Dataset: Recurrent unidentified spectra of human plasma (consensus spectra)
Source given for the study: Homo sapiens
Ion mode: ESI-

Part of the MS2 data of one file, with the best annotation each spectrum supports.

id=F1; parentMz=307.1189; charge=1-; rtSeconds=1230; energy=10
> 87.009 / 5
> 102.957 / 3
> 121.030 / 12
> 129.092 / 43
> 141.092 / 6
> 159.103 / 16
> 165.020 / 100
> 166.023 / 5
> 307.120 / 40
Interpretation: C16H19O6-; most likely C16H20O6 as [M-H]-. No structure assigned. (p = 0.99).
Peaks: m/z 307.120 precursor | m/z 165.020 C8H5O4- | m/z 159.103 C8H15O3- | m/z 141.092 C8H13O2- | m/z 129.092 C7H13O2- | m/z 121.030 C7H5O2- | m/z 87.009 C3H3O3-

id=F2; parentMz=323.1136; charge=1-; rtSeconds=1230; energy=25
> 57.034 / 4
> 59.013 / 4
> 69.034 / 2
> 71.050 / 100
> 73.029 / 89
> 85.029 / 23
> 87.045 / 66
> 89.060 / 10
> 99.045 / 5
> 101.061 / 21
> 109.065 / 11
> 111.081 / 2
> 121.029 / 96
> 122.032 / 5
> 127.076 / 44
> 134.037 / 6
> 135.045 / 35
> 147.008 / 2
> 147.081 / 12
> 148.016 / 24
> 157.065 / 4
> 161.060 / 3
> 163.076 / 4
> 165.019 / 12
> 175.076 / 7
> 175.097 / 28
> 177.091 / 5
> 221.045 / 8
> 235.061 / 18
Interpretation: C16H19O7-; most likely C16H20O7 as [M-H]-. No structure assigned. (p = 1.00).
Peaks: m/z 235.061 C12H11O5- (C4H8O2 lost) | m/z 221.045 C11H9O5- | m/z 177.091 C11H13O2- | m/z 175.097 C8H15O4- | m/z 175.076 C11H11O2- | m/z 165.019 C8H5O4- | m/z 163.076 C10H11O2- | m/z 157.065 C11H9O- | m/z 147.081 C10H11O- | m/z 135.045 C8H7O2- | m/z 127.076 C7H11O2- | m/z 121.029 C7H5O2- | m/z 109.065 C7H9O- | m/z 101.061 C5H9O2- | m/z 99.045 C5H7O2- | m/z 89.060 C4H9O2- | m/z 87.045 C4H7O2- | m/z 85.029 C4H5O2- | m/z 73.029 C3H5O2- | m/z 71.050 C4H7O- | m/z 59.013 C2H3O2-

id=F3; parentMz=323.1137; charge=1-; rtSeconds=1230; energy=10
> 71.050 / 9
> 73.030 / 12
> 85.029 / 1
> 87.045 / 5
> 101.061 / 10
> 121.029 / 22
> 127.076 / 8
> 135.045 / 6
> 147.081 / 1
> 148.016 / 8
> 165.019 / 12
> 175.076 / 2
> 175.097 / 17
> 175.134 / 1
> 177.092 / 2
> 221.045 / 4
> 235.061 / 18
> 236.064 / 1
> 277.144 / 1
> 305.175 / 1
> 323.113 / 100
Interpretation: C16H19O7-; most likely C16H20O7 as [M-H]-. No structure assigned. Class: Benzene and substituted derivatives. (p = 0.99).
Peaks: m/z 323.113 precursor | m/z 235.061 C12H11O5- (C4H8O2 lost) | m/z 221.045 C11H9O5- | m/z 177.092 C11H13O2- | m/z 175.097 C8H15O4- | m/z 175.076 C11H11O2- | m/z 165.019 C8H5O4- | m/z 135.045 C8H7O2- | m/z 127.076 C7H11O2- | m/z 121.029 C7H5O2- | m/z 101.061 C5H9O2- | m/z 87.045 C4H7O2- | m/z 73.030 C3H5O2- | m/z 71.050 C4H7O-

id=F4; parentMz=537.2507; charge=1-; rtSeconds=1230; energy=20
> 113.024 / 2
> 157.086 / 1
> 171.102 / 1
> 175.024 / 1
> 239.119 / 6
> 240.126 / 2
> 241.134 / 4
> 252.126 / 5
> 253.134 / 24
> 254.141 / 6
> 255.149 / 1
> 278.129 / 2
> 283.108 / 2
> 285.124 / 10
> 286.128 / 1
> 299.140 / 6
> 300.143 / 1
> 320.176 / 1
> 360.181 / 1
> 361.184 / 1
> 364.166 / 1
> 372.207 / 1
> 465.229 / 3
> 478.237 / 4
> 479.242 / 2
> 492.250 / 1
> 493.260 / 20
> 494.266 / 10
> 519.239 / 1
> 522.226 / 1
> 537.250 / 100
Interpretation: C32H33N4O4-; most likely C32H34N4O4 as [M-H]-. No structure assigned. Class: Tetrapyrroles and derivatives. (p = 0.98).
Peaks: m/z 537.250 precursor | m/z 519.239 C32H31N4O3- (H2O lost) | m/z 493.260 C31H33N4O2- (CO2 lost) | m/z 465.229 C29H29N4O2- (C3H4O2 lost) | m/z 299.140 C17H19N2O3- | m/z 285.124 C16H17N2O3- | m/z 283.108 C16H15N2O3- | m/z 278.129 C17H16N3O- | m/z 254.141 C16H18N2O-• | m/z 253.134 C16H17N2O- | m/z 252.126 C16H16N2O-• | m/z 241.134 C15H17N2O- | m/z 239.119 C15H15N2O- | m/z 157.086 C8H13O3- | m/z 113.024 C5H5O3-

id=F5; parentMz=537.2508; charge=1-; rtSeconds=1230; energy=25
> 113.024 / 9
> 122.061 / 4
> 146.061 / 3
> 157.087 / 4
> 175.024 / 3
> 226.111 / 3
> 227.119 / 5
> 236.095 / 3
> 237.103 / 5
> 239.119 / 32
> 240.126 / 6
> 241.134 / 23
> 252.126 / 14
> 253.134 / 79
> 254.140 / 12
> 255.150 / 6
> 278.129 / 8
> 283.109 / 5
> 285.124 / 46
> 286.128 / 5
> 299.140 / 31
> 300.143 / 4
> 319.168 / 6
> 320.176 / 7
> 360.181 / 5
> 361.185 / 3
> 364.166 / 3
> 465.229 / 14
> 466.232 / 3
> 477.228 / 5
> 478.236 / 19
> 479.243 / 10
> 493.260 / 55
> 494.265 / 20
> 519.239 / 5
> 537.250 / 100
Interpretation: C32H33N4O4-; most likely C32H34N4O4 as [M-H]-. No structure assigned. Class: Tetrapyrroles and derivatives. (p = 0.99).
Peaks: m/z 537.250 precursor | m/z 519.239 C32H31N4O3- (H2O lost) | m/z 493.260 C31H33N4O2- (CO2 lost) | m/z 479.243 C30H31N4O2- (C2H2O2 lost) | m/z 477.228 C30H29N4O2- (C2H4O2 lost) | m/z 465.229 C29H29N4O2- (C3H4O2 lost) | m/z 320.176 C20H22N3O- | m/z 299.140 C17H19N2O3- | m/z 285.124 C16H17N2O3- | m/z 283.109 C16H15N2O3- | m/z 278.129 C17H16N3O- | m/z 255.150 C16H19N2O- | m/z 253.134 C16H17N2O- | m/z 252.126 C16H16N2O-• | m/z 241.134 C15H17N2O- | m/z 239.119 C15H15N2O- | m/z 237.103 C15H13N2O- | m/z 227.119 C14H15N2O- | m/z 157.087 C8H13O3- | m/z 122.061 C7H8NO- | m/z 113.024 C5H5O3-

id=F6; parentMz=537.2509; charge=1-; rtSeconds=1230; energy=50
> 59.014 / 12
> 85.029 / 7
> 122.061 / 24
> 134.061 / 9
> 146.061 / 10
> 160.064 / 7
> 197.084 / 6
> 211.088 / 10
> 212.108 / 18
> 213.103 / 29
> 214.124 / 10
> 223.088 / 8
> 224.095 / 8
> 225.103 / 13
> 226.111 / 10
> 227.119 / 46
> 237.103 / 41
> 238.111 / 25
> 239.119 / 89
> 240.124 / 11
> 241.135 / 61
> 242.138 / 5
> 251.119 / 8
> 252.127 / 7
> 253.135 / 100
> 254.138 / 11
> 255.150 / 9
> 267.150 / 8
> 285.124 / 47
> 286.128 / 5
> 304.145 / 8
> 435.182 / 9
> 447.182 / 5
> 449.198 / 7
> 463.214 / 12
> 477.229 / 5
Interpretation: The ion is C32H33N4O4-. Class: Tetrapyrroles and derivatives. (p = 1.00).
Peaks: m/z 477.229 C30H29N4O2- (C2H4O2 lost) | m/z 463.214 C29H27N4O2- (C3H6O2 lost) | m/z 449.198 C28H25N4O2- (C4H8O2 lost) | m/z 447.182 C28H23N4O2- (C4H10O2 lost) | m/z 435.182 C27H23N4O2- | m/z 304.145 C19H18N3O- | m/z 285.124 C16H17N2O3- | m/z 267.150 C17H19N2O- | m/z 255.150 C16H19N2O- | m/z 253.135 C16H17N2O- | m/z 251.119 C16H15N2O- | m/z 241.135 C15H17N2O- | m/z 239.119 C15H15N2O- | m/z 238.111 C15H14N2O-• | m/z 237.103 C15H13N2O- | m/z 227.119 C14H15N2O- | m/z 225.103 C14H13N2O- | m/z 223.088 C14H11N2O- | m/z 214.124 C14H16NO- | m/z 213.103 C13H13N2O- | m/z 212.108 C14H14NO- | m/z 211.088 C13H11N2O- | m/z 146.061 C9H8NO- | m/z 134.061 C8H8NO- | m/z 122.061 C7H8NO- | m/z 85.029 C4H5O2- | m/z 59.014 C2H3O2-

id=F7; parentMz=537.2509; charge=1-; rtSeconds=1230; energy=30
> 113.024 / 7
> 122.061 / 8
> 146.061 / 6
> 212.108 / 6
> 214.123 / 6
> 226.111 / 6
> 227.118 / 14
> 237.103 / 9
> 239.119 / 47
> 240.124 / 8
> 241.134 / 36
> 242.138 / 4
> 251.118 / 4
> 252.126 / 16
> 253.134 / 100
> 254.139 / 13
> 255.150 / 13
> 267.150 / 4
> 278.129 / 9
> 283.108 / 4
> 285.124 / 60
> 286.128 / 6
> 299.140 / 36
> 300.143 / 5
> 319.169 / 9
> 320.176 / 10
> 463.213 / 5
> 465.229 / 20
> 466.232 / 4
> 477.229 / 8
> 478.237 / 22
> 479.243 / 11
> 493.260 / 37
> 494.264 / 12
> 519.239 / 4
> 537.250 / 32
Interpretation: C32H33N4O4-; most likely C32H34N4O4 as [M-H]-. No structure assigned. Class: Tetrapyrroles and derivatives. (p = 0.99).
Peaks: m/z 537.250 precursor | m/z 519.239 C32H31N4O3- (H2O lost) | m/z 493.260 C31H33N4O2- (CO2 lost) | m/z 479.243 C30H31N4O2- (C2H2O2 lost) | m/z 477.229 C30H29N4O2- (C2H4O2 lost) | m/z 465.229 C29H29N4O2- (C3H4O2 lost) | m/z 463.213 C29H27N4O2- (C3H6O2 lost) | m/z 320.176 C20H22N3O- | m/z 299.140 C17H19N2O3- | m/z 285.124 C16H17N2O3- | m/z 278.129 C17H16N3O- | m/z 267.150 C17H19N2O- | m/z 255.150 C16H19N2O- | m/z 253.134 C16H17N2O- | m/z 252.126 C16H16N2O-• | m/z 241.134 C15H17N2O- | m/z 239.119 C15H15N2O- | m/z 237.103 C15H13N2O- | m/z 227.118 C14H15N2O- | m/z 214.123 C14H16NO- | m/z 212.108 C14H14NO- | m/z 146.061 C9H8NO- | m/z 122.061 C7H8NO- | m/z 113.024 C5H5O3-

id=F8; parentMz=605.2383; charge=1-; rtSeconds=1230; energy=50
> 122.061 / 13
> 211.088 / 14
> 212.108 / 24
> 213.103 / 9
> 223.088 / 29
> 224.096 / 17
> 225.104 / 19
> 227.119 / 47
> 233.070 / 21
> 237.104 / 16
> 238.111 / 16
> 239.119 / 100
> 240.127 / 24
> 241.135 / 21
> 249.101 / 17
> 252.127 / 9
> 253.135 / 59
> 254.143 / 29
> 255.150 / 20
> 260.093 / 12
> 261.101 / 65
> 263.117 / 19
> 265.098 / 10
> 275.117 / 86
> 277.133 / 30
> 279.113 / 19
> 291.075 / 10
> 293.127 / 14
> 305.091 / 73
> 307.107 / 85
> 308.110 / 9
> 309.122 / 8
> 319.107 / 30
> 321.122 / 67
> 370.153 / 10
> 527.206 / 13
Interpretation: C33H34N4NaO6-; most likely C32H34N4O4 as [M-H+HCOONa]-. No structure assigned. Class: Tetrapyrroles and derivatives. This ion alone may not settle the call. (p = 0.91).
Peaks: m/z 370.153 C21H21N3NaO2- | m/z 321.122 C17H18N2NaO3- | m/z 319.107 C17H16N2NaO3- | m/z 309.122 C16H18N2NaO3- | m/z 307.107 C16H16N2NaO3- | m/z 305.091 C16H14N2NaO3- | m/z 293.127 C16H18N2NaO2- | m/z 291.075 C15H12N2NaO3- | m/z 279.113 C17H15N2O2- | m/z 277.133 C16H18N2NaO- | m/z 275.117 C16H16N2NaO- | m/z 265.098 C16H13N2O2- | m/z 263.117 C15H16N2NaO- | m/z 261.101 C15H14N2NaO- | m/z 260.093 C14H14NO4- | m/z 255.150 C16H19N2O- | m/z 254.143 C16H18N2O-• | m/z 253.135 C16H17N2O- | m/z 249.101 C14H14N2NaO- | m/z 241.135 C15H17N2O- | m/z 240.127 C15H16N2O-• | m/z 239.119 C15H15N2O- | m/z 238.111 C15H14N2O-• | m/z 237.104 C15H13N2O- | m/z 233.070 C13H10N2NaO- | m/z 227.119 C14H15N2O- | m/z 225.104 C14H13N2O- | m/z 224.096 C14H12N2O-• | m/z 223.088 C14H11N2O- | m/z 213.103 C13H13N2O- | m/z 212.108 C14H14NO- | m/z 211.088 C13H11N2O- | m/z 122.061 C7H8NO-

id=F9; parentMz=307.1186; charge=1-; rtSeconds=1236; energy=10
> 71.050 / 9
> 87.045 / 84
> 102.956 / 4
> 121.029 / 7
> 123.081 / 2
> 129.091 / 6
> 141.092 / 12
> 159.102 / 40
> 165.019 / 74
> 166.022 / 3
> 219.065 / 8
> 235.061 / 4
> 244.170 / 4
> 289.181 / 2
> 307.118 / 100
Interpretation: C16H19O6-; most likely C16H20O6 as [M-H]-. No structure assigned. (p = 0.97).
Peaks: m/z 307.118 precursor | m/z 235.061 C12H11O5- (C4H8O lost) | m/z 219.065 C12H11O4- (C4H8O2 lost) | m/z 165.019 C8H5O4- | m/z 159.102 C8H15O3- | m/z 141.092 C8H13O2- | m/z 129.091 C7H13O2- | m/z 121.029 C7H5O2- | m/z 87.045 C4H7O2- | m/z 71.050 C4H7O-

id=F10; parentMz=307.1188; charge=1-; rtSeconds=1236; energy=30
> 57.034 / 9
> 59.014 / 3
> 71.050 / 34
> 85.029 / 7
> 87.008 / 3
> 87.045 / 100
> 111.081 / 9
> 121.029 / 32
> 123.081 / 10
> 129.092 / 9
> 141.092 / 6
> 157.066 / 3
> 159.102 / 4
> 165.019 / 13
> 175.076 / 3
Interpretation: C16H19O6-; most likely C16H20O6 as [M-H]-. No structure assigned. (p = 0.99).
Peaks: m/z 165.019 C8H5O4- | m/z 141.092 C8H13O2- | m/z 129.092 C7H13O2- | m/z 123.081 C8H11O- | m/z 121.029 C7H5O2- | m/z 111.081 C7H11O- | m/z 87.045 C4H7O2- | m/z 85.029 C4H5O2- | m/z 71.050 C4H7O- | m/z 57.034 C3H5O-

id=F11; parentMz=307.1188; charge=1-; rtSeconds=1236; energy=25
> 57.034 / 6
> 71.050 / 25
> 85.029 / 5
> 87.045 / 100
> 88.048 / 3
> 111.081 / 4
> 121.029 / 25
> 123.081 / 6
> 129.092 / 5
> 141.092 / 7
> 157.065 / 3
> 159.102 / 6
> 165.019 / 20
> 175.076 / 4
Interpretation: C16H19O6-; most likely C16H20O6 as [M-H]-. No structure assigned. (p = 0.99).
Peaks: m/z 175.076 C11H11O2- | m/z 165.019 C8H5O4- | m/z 159.102 C8H15O3- | m/z 141.092 C8H13O2- | m/z 129.092 C7H13O2- | m/z 123.081 C8H11O- | m/z 121.029 C7H5O2- | m/z 87.045 C4H7O2- | m/z 85.029 C4H5O2- | m/z 71.050 C4H7O- | m/z 57.034 C3H5O-

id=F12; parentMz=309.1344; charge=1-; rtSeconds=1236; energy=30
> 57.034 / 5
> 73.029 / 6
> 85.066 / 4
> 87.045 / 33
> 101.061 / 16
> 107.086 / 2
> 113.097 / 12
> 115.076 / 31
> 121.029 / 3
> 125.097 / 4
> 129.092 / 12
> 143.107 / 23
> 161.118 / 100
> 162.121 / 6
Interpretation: C16H21O6-; most likely C16H22O6 as [M-H]-. No structure assigned. (p = 0.94).
Peaks: m/z 161.118 C8H17O3- | m/z 143.107 C8H15O2- | m/z 129.092 C7H13O2- | m/z 115.076 C6H11O2- | m/z 113.097 C7H13O- | m/z 101.061 C5H9O2- | m/z 87.045 C4H7O2- | m/z 73.029 C3H5O2- | m/z 57.034 C3H5O-

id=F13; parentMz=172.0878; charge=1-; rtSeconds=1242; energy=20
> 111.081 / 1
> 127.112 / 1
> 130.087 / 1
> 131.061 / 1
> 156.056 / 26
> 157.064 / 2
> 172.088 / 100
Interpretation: Best ion formula, uncertain: C10H10N3-. (p = 0.60).
Candidates for C10H11N3 [M-H]-, with the chance of each: 12% 2,4,6-Trimethyl-1,4-dihydropyridine-3,5-dicarbonitrile, CC1=C(C#N)C(C)C(C#N)=C(C)N1 | 88% none of these
Peaks: m/z 172.088 precursor | m/z 156.056 C9H6N3- (CH4 lost) | m/z 131.061 C8H7N2- (C2H3N lost)

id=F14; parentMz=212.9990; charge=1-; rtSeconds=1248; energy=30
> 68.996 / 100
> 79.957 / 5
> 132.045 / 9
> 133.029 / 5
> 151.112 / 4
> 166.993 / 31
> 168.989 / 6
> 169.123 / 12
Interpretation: The ion is C4H3F6O3-. (p = 0.98).
Peaks: m/z 166.993 C3HF6O- (CH2O2 lost) | m/z 68.996 CF3-

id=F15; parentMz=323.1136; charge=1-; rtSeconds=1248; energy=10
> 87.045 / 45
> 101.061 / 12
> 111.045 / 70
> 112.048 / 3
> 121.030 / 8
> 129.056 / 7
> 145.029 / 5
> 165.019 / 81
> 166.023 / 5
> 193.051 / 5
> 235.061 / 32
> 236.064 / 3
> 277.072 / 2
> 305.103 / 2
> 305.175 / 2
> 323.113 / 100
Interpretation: The ion is C16H19O7-. (p = 1.00).
Peaks: m/z 323.113 precursor | m/z 235.061 C12H11O5- (C4H8O2 lost) | m/z 193.051 C10H9O4- | m/z 165.019 C8H5O4- | m/z 145.029 C9H5O2- | m/z 129.056 C6H9O3- | m/z 121.030 C7H5O2- | m/z 111.045 C6H7O2- | m/z 101.061 C5H9O2- | m/z 87.045 C4H7O2-

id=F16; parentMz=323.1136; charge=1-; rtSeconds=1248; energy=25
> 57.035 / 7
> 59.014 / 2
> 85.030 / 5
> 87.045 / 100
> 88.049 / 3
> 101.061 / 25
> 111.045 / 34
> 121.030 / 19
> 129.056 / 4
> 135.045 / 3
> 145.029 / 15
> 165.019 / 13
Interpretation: C16H19O7-; most likely C16H20O7 as [M-H]-. No structure assigned. (p = 0.99).
Peaks: m/z 165.019 C8H5O4- | m/z 145.029 C9H5O2- | m/z 129.056 C6H9O3- | m/z 121.030 C7H5O2- | m/z 111.045 C6H7O2- | m/z 101.061 C5H9O2- | m/z 87.045 C4H7O2- | m/z 85.030 C4H5O2- | m/z 57.035 C3H5O-

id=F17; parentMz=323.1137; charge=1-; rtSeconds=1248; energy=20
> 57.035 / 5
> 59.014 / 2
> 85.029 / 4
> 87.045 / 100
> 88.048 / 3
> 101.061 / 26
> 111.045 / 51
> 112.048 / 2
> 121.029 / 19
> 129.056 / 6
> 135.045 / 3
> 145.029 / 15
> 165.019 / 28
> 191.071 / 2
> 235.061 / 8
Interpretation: C16H19O7-; most likely C16H20O7 as [M-H]-. No structure assigned. (p = 0.99).
Peaks: m/z 235.061 C12H11O5- (C4H8O2 lost) | m/z 165.019 C8H5O4- | m/z 145.029 C9H5O2- | m/z 129.056 C6H9O3- | m/z 121.029 C7H5O2- | m/z 111.045 C6H7O2- | m/z 101.061 C5H9O2- | m/z 87.045 C4H7O2- | m/z 85.029 C4H5O2- | m/z 57.035 C3H5O-

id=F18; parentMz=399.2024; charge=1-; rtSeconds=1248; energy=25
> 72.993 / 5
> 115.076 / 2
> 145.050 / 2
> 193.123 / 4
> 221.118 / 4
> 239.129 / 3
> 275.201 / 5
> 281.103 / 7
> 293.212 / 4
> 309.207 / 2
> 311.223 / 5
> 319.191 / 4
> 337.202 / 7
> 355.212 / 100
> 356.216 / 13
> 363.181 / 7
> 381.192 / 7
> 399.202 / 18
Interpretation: C20H31O8-; most likely C20H32O8 as [M-H]-. No structure assigned. (p = 0.99).
Candidates for C20H32O8 [M-H]-, with the chance of each: 26% CCCCCCCCCCCCC(O)C(O)=C1C(=O)OC(C(O)C(=O)O)C1=O | 7% CCCCCC(O)C=CC1OOC(C=CC(O)CCCC(=O)O)C2CC1OO2 | 4% CC1CCC(C)C(CCCC(C(=O)O)C(=O)O)C1CCCC(C(=O)O)C(=O)O | 4% CCCCCC1OC(=O)OC1CC1OC(=O)OC1CCCCCCCC(=O)O | 59% none of these
Peaks: m/z 399.202 precursor | m/z 381.192 C20H29O7- (H2O lost) | m/z 363.181 C20H27O6- (2 H2O lost) | m/z 355.212 C19H31O6- (CO2 lost) | m/z 337.202 C19H29O5- (CH2O3 lost) | m/z 319.191 C19H27O4- (CH4O4 lost) | m/z 311.223 C18H31O4- (C2O4 lost) | m/z 293.212 C18H29O3- | m/z 281.103 C14H17O6- | m/z 275.201 C18H27O2- | m/z 193.123 C12H17O2- | m/z 72.993 C2HO3-
